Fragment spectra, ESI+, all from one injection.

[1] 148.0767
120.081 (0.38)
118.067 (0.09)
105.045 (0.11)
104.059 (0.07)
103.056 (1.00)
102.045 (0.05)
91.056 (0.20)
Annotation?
Ion formula C9H10NO+; adduct and structure open. tR 186 s.
Peaks:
103.056 = C8H7+
118.067 = C8H8N+
120.081 = C8H10N+

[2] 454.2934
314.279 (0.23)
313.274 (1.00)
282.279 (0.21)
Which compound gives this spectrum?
lysophosphatidylethanolamine; LPE 16:0; C21H44NO7P; [M+H]+. tR 417 s.

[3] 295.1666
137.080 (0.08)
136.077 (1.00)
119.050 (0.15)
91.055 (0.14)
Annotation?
[M+H]+ of C15H22N2O4: H-Tyr-Leu-OH, CC(C)CC(NC(=O)C(N)Cc1ccc(O)cc1)C(=O)O, or an isomer much like it. tR 125 s.
Chance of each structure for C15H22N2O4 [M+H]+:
41% H-Tyr-Leu-OH, CC(C)CC(NC(=O)C(N)Cc1ccc(O)cc1)C(=O)O
9% H-Tyr-Ile-OH, CCC(C)C(NC(=O)C(N)Cc1ccc(O)cc1)C(=O)O
50% other
Peaks:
91.055 = C7H7+
119.050 = C8H7O+
136.077 = C8H10NO+

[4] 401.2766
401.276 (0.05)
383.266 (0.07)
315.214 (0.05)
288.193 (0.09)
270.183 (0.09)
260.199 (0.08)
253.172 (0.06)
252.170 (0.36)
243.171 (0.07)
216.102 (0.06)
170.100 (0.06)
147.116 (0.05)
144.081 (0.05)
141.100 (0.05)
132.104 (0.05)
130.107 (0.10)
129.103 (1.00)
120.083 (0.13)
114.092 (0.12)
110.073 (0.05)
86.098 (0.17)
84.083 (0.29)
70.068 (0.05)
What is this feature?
C19H37N4O5+; most likely C19H36N4O5 as [M+H]+. No structure assigned. tR 241 s.
Peaks:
86.098 = C5H12N+
114.092 = C6H12NO+
120.083 = C8H10N+
129.103 = C6H13N2O+
144.081 = C10H10N+
243.171 = C12H23N2O3+
260.199 = C12H26N3O3+
270.183 = C13H24N3O3+
288.193 = C13H26N3O4+
401.276 = precursor

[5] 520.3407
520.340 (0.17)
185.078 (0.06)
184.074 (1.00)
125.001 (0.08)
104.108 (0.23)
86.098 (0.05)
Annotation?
Fragments are those of a lysophosphatidylcholine. Mass fits LPC 18:2, C26H50NO7P, as [M+H]+. tR 411 s.
Peaks:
86.098 = C5H12N+
104.108 = C5H14NO+
125.001 = C2H6O4P+
184.074 = C5H15NO4P+
520.340 = precursor

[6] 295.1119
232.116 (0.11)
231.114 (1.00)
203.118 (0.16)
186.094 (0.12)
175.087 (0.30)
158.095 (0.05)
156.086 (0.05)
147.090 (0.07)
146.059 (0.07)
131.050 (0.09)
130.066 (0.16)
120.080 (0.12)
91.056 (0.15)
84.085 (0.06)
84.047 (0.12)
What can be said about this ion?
C14H19N2O3S+; most likely C14H18N2O3S as [M+H]+. No structure assigned. tR 121 s.
Peaks:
130.066 = C9H8N+
131.050 = C9H7O+
156.086 = C8H14NS+
175.087 = C10H11N2O+
231.114 = C13H15N2O2+

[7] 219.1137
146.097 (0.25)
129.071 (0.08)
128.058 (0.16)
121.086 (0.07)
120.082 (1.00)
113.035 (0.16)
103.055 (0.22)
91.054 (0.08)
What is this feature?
C12H15N2O2+; most likely C12H14N2O2 as [M+H]+. No structure assigned. Likely class: Carboxylic acids and derivatives. tR 175 s.
Chance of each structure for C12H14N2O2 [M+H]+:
45% Cyclo(L-Phe-Ala), CC1NC(=O)C(Cc2ccccc2)NC1=O
55% other
Peaks:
91.054 = C7H7+
103.055 = C8H7+
113.035 = C4H5N2O2+
120.082 = C8H10N+
129.071 = C10H9+
146.097 = C10H12N+

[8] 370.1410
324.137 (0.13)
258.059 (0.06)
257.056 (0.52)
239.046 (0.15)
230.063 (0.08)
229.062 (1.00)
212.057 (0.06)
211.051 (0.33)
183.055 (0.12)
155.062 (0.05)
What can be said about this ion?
C19H20N3O5+; most likely C19H19N3O5 as [M+H]+. No structure assigned. tR 329 s.
Peaks:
155.062 = C10H7N2+
211.051 = C12H7N2O2+
229.062 = C12H9N2O3+
239.046 = C13H7N2O3+
257.056 = C13H9N2O4+
324.137 = C18H18N3O3+

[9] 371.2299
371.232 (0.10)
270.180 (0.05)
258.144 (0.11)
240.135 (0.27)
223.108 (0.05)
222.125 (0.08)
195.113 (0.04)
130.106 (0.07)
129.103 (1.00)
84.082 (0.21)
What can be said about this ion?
Ion formula C17H31N4O5+; adduct and structure open. tR 113 s.
Chance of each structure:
6% Glu-Lys-Leu, CC(C)CC(NC(=O)C(CCCCN)NC(=O)C(N)CCC(=O)O)C(=O)O as [M+H-H2O]+
4% CC(C)CC(NC(=O)C(CCCCN)NC(=O)C1CCC(=O)N1)C(=O)O as [M+H]+ (in silico)
4% Glu-Lys-Ile, CCC(C)C(NC(=O)C(CCCCN)NC(=O)C(N)CCC(=O)O)C(=O)O as [M+H-H2O]+
86% other
Peaks:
84.082 = C5H10N+
129.103 = C6H13N2O+
222.125 = C11H16N3O2+
240.135 = C11H18N3O3+
371.232 = precursor

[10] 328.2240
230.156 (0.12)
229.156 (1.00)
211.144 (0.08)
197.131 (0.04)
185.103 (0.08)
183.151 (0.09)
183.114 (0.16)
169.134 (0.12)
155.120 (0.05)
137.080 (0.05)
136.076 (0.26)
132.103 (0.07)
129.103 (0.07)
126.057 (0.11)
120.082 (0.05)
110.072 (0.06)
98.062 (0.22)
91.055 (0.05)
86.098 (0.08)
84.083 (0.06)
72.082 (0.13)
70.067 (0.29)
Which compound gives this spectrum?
C16H30N3O4+; most likely C16H29N3O4 as [M+H]+. No structure assigned. tR 186 s.
Chance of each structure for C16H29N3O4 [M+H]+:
31% Diprotin B, CC(C)CC(NC(=O)C1CCCN1C(=O)C(N)C(C)C)C(=O)O
10% CCC(C)C(NC(=O)C1CCCN1C(=O)C(N)C(C)C)C(=O)O
59% other
Peaks:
86.098 = C5H12N+
91.055 = C7H7+
110.072 = C5H8N3+
120.082 = C8H10N+
126.057 = C6H8NO2+
129.103 = C6H13N2O+
132.103 = C6H14NO2+
136.076 = C8H10NO+
169.134 = C9H17N2O+
183.114 = C9H15N2O2+
183.151 = C10H19N2O+
229.156 = C11H21N2O3+

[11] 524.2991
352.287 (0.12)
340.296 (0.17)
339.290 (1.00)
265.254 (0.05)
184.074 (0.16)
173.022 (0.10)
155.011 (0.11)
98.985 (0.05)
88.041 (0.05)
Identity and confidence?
Tentative: LPS 18:1 (C24H46NO9P, [M+H]+). tR 423 s.
Peaks:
88.041 = C3H6NO2+
98.985 = H4O4P+
155.011 = C3H8O5P+
173.022 = C3H10O6P+
265.254 = C18H33O+
339.290 = C21H39O3+
352.287 = C21H38NO3+

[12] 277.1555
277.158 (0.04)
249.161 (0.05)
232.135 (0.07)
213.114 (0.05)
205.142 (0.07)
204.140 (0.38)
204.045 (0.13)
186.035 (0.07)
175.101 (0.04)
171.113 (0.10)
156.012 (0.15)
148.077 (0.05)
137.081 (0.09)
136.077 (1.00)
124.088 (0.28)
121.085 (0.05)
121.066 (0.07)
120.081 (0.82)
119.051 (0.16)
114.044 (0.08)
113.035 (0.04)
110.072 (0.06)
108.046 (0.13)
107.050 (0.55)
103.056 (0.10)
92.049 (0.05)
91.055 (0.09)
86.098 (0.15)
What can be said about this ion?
Ion formula C15H21N2O3+; adduct and structure open. tR 207 s.
Peaks:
86.098 = C5H12N+
91.055 = C7H7+
92.049 = C6H6N+
103.056 = C8H7+
107.050 = C7H7O+
108.046 = C6H6NO+
113.035 = C4H5N2O2+
119.051 = C8H7O+
120.081 = C8H10N+
121.066 = C8H9O+
136.077 = C8H10NO+
148.077 = C9H10NO+
171.113 = C8H15N2O2+
204.140 = C13H18NO+
232.135 = C14H18NO2+
249.161 = C14H21N2O2+
277.158 = precursor

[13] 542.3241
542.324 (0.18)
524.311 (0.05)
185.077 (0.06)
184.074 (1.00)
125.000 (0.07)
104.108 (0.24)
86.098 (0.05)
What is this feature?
lysophosphatidylcholine; LPC 20:5; C28H48NO7P; [M+H]+. tR 393 s.
Peaks:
104.108 = C5H14NO+
184.074 = C5H15NO4P+
542.324 = precursor

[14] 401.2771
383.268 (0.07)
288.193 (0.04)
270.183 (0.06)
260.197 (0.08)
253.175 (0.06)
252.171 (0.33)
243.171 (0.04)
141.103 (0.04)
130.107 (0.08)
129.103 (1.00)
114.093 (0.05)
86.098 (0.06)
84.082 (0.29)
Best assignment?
C19H37N4O5+; most likely C19H36N4O5 as [M+H]+. No structure assigned. tR 238 s.
Peaks:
129.103 = C6H13N2O+
141.103 = C7H13N2O+
243.171 = C12H23N2O3+
252.171 = C13H22N3O2+
270.183 = C13H24N3O3+
288.193 = C13H26N3O4+
383.268 = C19H35N4O4+

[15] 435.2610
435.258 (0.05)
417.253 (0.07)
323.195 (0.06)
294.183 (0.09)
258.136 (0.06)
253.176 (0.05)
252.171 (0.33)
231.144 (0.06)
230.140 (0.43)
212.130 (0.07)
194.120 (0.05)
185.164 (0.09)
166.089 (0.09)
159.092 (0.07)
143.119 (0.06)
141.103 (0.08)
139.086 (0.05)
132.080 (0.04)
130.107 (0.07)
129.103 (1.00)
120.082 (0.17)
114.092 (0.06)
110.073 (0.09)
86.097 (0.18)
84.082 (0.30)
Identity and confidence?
C22H35N4O5+; most likely C22H34N4O5 as [M+H]+. No structure assigned. tR 243 s.
Peaks:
84.082 = C5H10N+
86.097 = C5H12N+
110.073 = C5H8N3+
114.092 = C6H12NO+
120.082 = C8H10N+
129.103 = C6H13N2O+
141.103 = C7H13N2O+
143.119 = C7H15N2O+
194.120 = C11H16NO2+
212.130 = C11H18NO3+
230.140 = C11H20NO4+
252.171 = C13H22N3O2+
258.136 = C12H20NO5+
294.183 = C15H24N3O3+
417.253 = C22H33N4O4+

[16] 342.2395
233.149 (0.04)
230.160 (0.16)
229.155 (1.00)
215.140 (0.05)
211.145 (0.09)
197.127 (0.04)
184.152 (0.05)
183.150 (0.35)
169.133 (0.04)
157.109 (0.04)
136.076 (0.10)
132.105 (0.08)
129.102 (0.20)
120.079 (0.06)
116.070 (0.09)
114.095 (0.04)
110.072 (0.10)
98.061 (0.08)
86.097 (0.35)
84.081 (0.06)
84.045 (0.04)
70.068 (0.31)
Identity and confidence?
Level 3: C17H31N3O4 | [M+H]+ | diprotin A or isomer | CCC(C)C(N)C(=O)N1CCCC1C(=O)NC(C(=O)O)C(C)CC. tR 214 s.
Peaks:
84.045 = C4H6NO+
84.081 = C5H10N+
86.097 = C5H12N+
98.061 = C5H8NO+
129.102 = C6H13N2O+
183.150 = C10H19N2O+
211.145 = C11H19N2O2+
229.155 = C11H21N2O3+

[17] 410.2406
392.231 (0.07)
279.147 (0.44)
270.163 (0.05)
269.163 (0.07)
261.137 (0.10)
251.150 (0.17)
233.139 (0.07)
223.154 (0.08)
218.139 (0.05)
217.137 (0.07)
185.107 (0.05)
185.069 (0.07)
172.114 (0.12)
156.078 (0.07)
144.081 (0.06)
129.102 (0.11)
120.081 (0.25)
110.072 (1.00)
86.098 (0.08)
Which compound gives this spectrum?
C19H32N5O5+; most likely C19H31N5O5 as [M+H]+. No structure assigned. tR 242 s.
Peaks:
110.072 = C5H8N3+
120.081 = C8H10N+
144.081 = C10H10N+
156.078 = C6H10N3O2+
172.114 = C12H14N+
185.069 = C6H9N4O3+
261.137 = C13H17N4O2+
269.163 = C12H21N4O3+
279.147 = C13H19N4O3+
392.231 = C19H30N5O4+

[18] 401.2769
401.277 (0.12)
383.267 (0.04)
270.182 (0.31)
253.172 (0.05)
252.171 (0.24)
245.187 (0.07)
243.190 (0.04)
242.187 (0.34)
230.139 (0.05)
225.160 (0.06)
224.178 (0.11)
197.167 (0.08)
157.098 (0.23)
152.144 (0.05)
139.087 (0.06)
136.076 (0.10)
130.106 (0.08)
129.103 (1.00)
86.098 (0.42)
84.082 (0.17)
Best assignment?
C19H37N4O5+; most likely C19H36N4O5 as [M+H]+. No structure assigned. tR 212 s.
Peaks:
84.082 = C5H10N+
86.098 = C5H12N+
129.103 = C6H13N2O+
136.076 = C8H10NO+
139.087 = C7H11N2O+
152.144 = C10H18N+
157.098 = C7H13N2O2+
197.167 = C11H21N2O+
224.178 = C12H22N3O+
242.187 = C12H24N3O2+
245.187 = C12H25N2O3+
270.182 = C13H24N3O3+
383.267 = C19H35N4O4+
401.277 = precursor

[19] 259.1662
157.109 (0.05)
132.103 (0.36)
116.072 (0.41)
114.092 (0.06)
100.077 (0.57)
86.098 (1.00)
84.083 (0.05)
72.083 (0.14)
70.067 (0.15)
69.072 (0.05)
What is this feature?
Level 3: related to the [M+H]+ ion of Leucylproline, CC(C)CC(N)C(=O)N1CCCC1C(=O)O, with +CH2O (+30.0106 Da). So [M+H]+ of C12H22N2O4. The link is tentative. tR 217 s.
Peaks:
86.098 = C5H12N+
100.077 = C5H10NO+
114.092 = C6H12NO+
116.072 = C5H10NO2+
132.103 = C6H14NO2+

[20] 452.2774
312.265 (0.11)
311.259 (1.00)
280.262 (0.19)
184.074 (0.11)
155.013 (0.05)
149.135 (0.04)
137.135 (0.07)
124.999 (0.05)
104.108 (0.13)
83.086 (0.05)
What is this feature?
Ion formula C21H43NO7P+; adduct and structure open. tR 394 s.
Peaks:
83.086 = C6H11+
104.108 = C5H14NO+
184.074 = C5H15NO4P+
311.259 = C19H35O3+

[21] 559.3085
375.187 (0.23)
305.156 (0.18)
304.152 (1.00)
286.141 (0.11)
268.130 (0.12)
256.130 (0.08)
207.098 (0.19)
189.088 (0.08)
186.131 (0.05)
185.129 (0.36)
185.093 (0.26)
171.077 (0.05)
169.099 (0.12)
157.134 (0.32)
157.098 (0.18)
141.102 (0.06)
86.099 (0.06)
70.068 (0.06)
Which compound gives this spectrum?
C24H43N6O9+; most likely C24H42N6O9 as [M+H]+. No structure assigned. tR 131 s.
Peaks:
141.102 = C7H13N2O+
157.098 = C7H13N2O2+
157.134 = C8H17N2O+
169.099 = C8H13N2O2+
171.077 = C7H11N2O3+
185.093 = C8H13N2O3+
185.129 = C9H17N2O2+
189.088 = C7H13N2O4+
207.098 = C7H15N2O5+
256.130 = C11H18N3O4+
286.141 = C12H20N3O5+
304.152 = C12H22N3O6+
375.187 = C10H27N6O9+

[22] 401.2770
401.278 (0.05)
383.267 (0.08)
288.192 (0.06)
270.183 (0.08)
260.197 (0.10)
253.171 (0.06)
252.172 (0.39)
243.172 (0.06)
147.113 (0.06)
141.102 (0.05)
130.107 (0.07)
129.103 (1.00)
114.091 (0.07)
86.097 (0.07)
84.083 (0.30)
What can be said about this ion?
C19H37N4O5+; most likely C19H36N4O5 as [M+H]+. No structure assigned. tR 234 s.
Peaks:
86.097 = C5H12N+
129.103 = C6H13N2O+
141.102 = C7H13N2O+
147.113 = C6H15N2O2+
243.172 = C12H23N2O3+
252.172 = C13H22N3O2+
253.171 = C17H21N2+
270.183 = C13H24N3O3+
383.267 = C19H35N4O4+
401.278 = precursor

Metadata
Source given for the study: food metagenome
Instrument: maXis
Material: black ant
Extract: ethanol-water (19:1)
Method: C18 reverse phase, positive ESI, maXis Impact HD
Dataset: GFOP - Food - Italy - Italy plate2
Keywords: food, Italy
Accession: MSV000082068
